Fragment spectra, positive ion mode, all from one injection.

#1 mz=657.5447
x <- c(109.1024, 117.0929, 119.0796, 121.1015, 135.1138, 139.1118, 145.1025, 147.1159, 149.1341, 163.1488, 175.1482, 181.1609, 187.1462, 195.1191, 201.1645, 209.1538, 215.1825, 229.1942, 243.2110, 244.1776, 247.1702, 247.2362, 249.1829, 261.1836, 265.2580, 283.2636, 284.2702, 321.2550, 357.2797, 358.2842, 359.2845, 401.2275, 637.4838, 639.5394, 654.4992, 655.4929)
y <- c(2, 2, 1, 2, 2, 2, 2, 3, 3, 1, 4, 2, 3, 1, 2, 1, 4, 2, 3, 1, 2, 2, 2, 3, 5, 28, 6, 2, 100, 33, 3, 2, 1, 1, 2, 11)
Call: C42H73O5+; most likely C42H72O5 as [M+H]+. No structure assigned. Likely class: Steroids and steroid derivatives. tR 522 s.
Peaks:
m/z 283.2636 C18H35O2+
m/z 357.2797 C24H37O2+
Possible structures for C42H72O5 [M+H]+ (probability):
30% CCCCCCCCC=CCCCCCCCC(=O)OC1CCC2(C)C(CCC3C2CC(O)C2(C)C(C(C)CCC(=O)O)CCC32)C1
7% CCCCCCCCC=CCCCCCCCC(=O)OC1CCC2(C)C(C1)CC(O)C1C2CCC2(C)C(C(C)CCC(=O)O)CCC12 (in silico)
63% none of these

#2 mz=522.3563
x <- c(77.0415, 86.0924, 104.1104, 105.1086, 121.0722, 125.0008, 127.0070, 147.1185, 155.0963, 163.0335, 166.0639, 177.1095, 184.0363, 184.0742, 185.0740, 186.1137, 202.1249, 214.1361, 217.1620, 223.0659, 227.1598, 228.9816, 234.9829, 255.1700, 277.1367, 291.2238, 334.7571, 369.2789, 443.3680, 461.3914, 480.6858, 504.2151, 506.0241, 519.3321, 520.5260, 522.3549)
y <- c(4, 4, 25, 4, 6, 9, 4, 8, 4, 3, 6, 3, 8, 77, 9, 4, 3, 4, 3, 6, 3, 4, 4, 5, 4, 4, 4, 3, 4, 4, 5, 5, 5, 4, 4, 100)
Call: The ion is C26H53NO7P+. Likely class: Glycerophospholipids. tR 355 s.
Peaks:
m/z 125.0008 C2H6O4P+
m/z 166.0639 C5H13NO3P+
m/z 184.0363 C4H11NO5P+
m/z 184.0742 C5H15NO4P+
m/z 369.2789 C25H37O2+
m/z 522.3549 C26H53NO7P+ (precursor)

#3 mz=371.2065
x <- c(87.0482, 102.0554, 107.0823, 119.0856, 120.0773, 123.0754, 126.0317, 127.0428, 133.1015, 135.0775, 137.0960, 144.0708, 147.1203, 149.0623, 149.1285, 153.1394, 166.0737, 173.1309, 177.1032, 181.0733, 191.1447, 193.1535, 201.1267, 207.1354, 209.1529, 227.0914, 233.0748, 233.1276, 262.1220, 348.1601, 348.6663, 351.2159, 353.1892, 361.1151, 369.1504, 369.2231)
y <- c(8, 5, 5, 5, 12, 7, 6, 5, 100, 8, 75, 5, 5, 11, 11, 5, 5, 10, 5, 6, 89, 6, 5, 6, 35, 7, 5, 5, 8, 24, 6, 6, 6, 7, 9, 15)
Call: The ion is C19H31O7+. tR 173 s.
Peaks:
m/z 119.0856 C9H11+
m/z 133.1015 C10H13+
m/z 137.0960 C9H13O+
m/z 201.1267 C14H17O+
m/z 209.1529 C13H21O2+
m/z 227.0914 C11H15O5+

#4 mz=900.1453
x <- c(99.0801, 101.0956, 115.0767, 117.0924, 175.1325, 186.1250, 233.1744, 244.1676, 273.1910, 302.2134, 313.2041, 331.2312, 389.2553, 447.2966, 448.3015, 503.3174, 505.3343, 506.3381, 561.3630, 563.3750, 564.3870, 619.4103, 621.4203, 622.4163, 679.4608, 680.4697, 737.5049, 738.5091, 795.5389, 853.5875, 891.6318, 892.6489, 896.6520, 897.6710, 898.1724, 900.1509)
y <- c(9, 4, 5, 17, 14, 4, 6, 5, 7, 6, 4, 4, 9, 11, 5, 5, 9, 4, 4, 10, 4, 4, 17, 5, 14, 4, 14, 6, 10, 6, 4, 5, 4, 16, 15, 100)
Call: Unassigned. tR 559 s.

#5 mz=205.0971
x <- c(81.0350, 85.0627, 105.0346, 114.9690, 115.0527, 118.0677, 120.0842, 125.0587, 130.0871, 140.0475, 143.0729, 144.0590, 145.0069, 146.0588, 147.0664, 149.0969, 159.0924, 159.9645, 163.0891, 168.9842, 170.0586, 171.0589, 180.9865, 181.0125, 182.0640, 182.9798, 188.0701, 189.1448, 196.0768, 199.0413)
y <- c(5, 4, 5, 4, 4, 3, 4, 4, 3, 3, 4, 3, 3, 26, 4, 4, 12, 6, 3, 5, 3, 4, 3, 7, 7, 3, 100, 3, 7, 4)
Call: C11H13N2O2+; most likely C11H12N2O2 as [M+H]+. No structure assigned. tR 55 s.
Peaks:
m/z 105.0346 C7H5O+
m/z 159.0924 C10H11N2+
m/z 188.0701 C11H10NO2+
Possible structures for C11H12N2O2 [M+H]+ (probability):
26% Tryptophan, NC(Cc1c[nH]c2ccccc12)C(=O)O
6% 2-(1H-indol-3-ylmethylamino)acetic acid, O=C(O)CNCc1c[nH]c2ccccc12
68% none of these

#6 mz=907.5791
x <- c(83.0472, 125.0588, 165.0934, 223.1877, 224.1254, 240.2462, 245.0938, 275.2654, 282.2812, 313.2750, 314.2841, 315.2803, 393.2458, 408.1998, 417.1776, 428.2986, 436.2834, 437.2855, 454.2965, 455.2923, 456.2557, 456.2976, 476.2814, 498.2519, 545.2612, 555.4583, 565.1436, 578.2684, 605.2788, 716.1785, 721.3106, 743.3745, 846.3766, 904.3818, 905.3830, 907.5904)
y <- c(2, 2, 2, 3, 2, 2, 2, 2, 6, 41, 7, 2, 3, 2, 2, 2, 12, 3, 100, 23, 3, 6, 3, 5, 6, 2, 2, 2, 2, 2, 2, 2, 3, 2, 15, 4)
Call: The ion is C42H89N2O14P2+. Likely class: Glycerophospholipids. tR 343 s.
Peaks:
m/z 313.2750 C19H37O3+
m/z 314.2841 C22H36N+
m/z 436.2834 C21H43NO6P+
m/z 454.2965 C28H40NO4+
m/z 545.2612 C18H47N2O12P2+

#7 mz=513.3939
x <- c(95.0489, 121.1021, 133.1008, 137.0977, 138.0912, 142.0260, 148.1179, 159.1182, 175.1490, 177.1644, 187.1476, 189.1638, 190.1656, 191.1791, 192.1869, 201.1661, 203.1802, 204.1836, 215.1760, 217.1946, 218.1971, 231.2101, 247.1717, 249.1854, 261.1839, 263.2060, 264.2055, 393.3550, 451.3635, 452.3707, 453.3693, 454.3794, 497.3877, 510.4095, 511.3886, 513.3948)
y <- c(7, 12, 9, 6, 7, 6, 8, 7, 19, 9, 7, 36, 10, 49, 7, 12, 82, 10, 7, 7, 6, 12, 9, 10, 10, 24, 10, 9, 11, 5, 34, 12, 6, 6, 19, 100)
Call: The ion is C33H53O4+. Likely class: Prenol lipids. tR 476 s.
Peaks:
m/z 95.0489 C6H7O+
m/z 121.1021 C9H13+
m/z 133.1008 C10H13+
m/z 175.1490 C13H19+
m/z 177.1644 C13H21+
m/z 187.1476 C14H19+
m/z 189.1638 C14H21+
m/z 191.1791 C14H23+
m/z 203.1802 C15H23+
m/z 217.1946 C16H25+
m/z 231.2101 C17H27+
m/z 249.1854 C16H25O2+
m/z 454.3794 C31H50O2+•

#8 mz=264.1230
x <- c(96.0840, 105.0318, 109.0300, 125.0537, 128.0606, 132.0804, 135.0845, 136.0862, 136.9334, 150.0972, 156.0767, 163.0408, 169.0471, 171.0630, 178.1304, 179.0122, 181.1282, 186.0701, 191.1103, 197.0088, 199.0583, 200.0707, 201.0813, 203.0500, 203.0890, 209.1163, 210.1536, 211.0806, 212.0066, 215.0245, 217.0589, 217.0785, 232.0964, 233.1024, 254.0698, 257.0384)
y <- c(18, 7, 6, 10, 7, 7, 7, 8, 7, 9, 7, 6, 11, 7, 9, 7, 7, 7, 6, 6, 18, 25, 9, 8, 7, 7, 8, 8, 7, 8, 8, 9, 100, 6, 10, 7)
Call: The ion is C14H18NO4+. tR 144 s.
Peaks:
m/z 132.0804 C9H10N+
m/z 200.0707 C12H10NO2+
m/z 232.0964 C13H14NO3+

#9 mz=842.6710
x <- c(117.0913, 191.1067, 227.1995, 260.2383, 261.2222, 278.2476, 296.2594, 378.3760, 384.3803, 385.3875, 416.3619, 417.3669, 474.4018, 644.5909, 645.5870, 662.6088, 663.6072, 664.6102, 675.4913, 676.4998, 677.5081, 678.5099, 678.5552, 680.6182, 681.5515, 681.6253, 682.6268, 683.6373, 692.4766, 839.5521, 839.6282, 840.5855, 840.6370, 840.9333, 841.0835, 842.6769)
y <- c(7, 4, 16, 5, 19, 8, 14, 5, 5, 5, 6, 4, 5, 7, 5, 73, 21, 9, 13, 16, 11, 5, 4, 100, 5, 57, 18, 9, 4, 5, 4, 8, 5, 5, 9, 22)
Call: The ion is C48H92NO10+. tR 564 s.
Peaks:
m/z 117.0913 C6H13O2+
m/z 191.1067 C12H15O2+
m/z 260.2383 C18H30N+
m/z 261.2222 C18H29O+
m/z 278.2476 C18H32NO+
m/z 296.2594 C18H34NO2+
m/z 662.6088 C42H80NO4+
m/z 663.6072 C46H79O2+
m/z 676.4998 C36H70NO10+
m/z 680.6182 C42H82NO5+
m/z 681.5515 C37H77O10+
m/z 842.6769 C48H92NO10+ (precursor)

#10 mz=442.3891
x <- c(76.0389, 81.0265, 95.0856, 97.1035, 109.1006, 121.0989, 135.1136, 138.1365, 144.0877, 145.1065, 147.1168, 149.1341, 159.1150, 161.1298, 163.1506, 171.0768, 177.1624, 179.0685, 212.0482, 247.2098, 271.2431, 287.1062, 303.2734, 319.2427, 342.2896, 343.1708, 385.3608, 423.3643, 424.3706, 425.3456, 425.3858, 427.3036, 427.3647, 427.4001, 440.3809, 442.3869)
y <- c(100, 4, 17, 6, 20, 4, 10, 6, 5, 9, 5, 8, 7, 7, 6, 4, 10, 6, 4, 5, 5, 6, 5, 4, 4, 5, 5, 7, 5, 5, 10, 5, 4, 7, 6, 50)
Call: The ion is C26H52NO4+. tR 517 s.
Peaks:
m/z 76.0389 C2H6NO2+
m/z 95.0856 C7H11+
m/z 109.1006 C8H13+
m/z 147.1168 C11H15+
m/z 442.3869 C26H52NO4+ (precursor)

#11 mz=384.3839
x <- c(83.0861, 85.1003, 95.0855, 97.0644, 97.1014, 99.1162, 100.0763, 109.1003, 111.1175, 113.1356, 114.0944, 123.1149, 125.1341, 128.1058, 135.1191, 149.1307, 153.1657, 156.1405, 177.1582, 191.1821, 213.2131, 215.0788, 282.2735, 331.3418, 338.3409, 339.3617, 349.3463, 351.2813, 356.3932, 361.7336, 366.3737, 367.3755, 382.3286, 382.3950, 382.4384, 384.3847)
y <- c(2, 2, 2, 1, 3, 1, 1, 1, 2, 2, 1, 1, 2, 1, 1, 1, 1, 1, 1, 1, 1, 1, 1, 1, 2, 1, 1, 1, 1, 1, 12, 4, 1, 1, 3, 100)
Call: The ion is C24H50NO2+. tR 537 s.
Peaks:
m/z 83.0861 C6H11+
m/z 85.1003 C6H13+
m/z 95.0855 C7H11+
m/z 97.0644 C6H9O+
m/z 97.1014 C7H13+
m/z 99.1162 C7H15+
m/z 100.0763 C5H10NO+
m/z 109.1003 C8H13+
m/z 111.1175 C8H15+
m/z 338.3409 C22H44NO+
m/z 339.3617 C23H47O+
m/z 349.3463 C24H45O+
m/z 366.3737 C24H48NO+
m/z 384.3847 C24H50NO2+ (precursor)
Possible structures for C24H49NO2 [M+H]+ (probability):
22% NAE 22:0, CCCCCCCCCCCCCCCCCCCCCC(=O)NCCO
78% none of these

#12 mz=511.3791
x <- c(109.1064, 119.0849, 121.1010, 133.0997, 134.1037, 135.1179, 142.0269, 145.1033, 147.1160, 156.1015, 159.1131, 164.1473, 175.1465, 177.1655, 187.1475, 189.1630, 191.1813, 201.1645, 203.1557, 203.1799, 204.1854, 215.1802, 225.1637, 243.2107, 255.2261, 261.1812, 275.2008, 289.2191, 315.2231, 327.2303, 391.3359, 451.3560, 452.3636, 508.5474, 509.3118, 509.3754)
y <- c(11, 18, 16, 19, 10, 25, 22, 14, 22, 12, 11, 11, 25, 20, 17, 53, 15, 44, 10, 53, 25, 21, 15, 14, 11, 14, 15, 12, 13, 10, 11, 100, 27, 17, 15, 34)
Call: The ion is C33H51O4+. Likely class: Prenol lipids. tR 475 s.
Peaks:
m/z 119.0849 C9H11+
m/z 121.1010 C9H13+
m/z 135.1179 C10H15+
m/z 142.0269 C6H6O4+•
m/z 147.1160 C11H15+
m/z 187.1475 C14H19+
m/z 189.1630 C14H21+
m/z 201.1645 C15H21+
m/z 203.1799 C15H23+
m/z 215.1802 C16H23+
m/z 225.1637 C17H21+
m/z 243.2107 C18H27+
m/z 275.2008 C18H27O2+
m/z 391.3359 C29H43+
m/z 451.3560 C31H47O2+

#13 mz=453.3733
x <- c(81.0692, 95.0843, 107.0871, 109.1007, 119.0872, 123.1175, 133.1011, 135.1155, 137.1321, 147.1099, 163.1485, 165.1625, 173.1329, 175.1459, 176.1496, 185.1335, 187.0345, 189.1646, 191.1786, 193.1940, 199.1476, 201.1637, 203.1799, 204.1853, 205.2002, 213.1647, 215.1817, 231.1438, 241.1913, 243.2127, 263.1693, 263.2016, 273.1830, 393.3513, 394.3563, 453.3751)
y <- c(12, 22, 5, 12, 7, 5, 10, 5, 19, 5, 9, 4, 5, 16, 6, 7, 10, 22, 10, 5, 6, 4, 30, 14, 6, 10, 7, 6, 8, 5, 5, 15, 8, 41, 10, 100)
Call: The ion is C31H49O2+. Likely class: Prenol lipids. tR 535 s.
Peaks:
m/z 81.0692 C6H9+
m/z 109.1007 C8H13+
m/z 123.1175 C9H15+
m/z 133.1011 C10H13+
m/z 137.1321 C10H17+
m/z 163.1485 C12H19+
m/z 173.1329 C13H17+
m/z 185.1335 C14H17+
m/z 189.1646 C14H21+
m/z 191.1786 C14H23+
m/z 199.1476 C15H19+
m/z 201.1637 C15H21+
m/z 203.1799 C15H23+
m/z 213.1647 C16H21+
m/z 263.2016 C17H27O2+
m/z 393.3513 C29H45+
m/z 453.3751 C31H49O2+ (precursor)

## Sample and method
Organism: Homo sapiens
Instrument: maXis
Study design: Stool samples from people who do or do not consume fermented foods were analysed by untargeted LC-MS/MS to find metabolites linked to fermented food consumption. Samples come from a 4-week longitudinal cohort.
Material: feces
Title: Danone fermentation study
MassIVE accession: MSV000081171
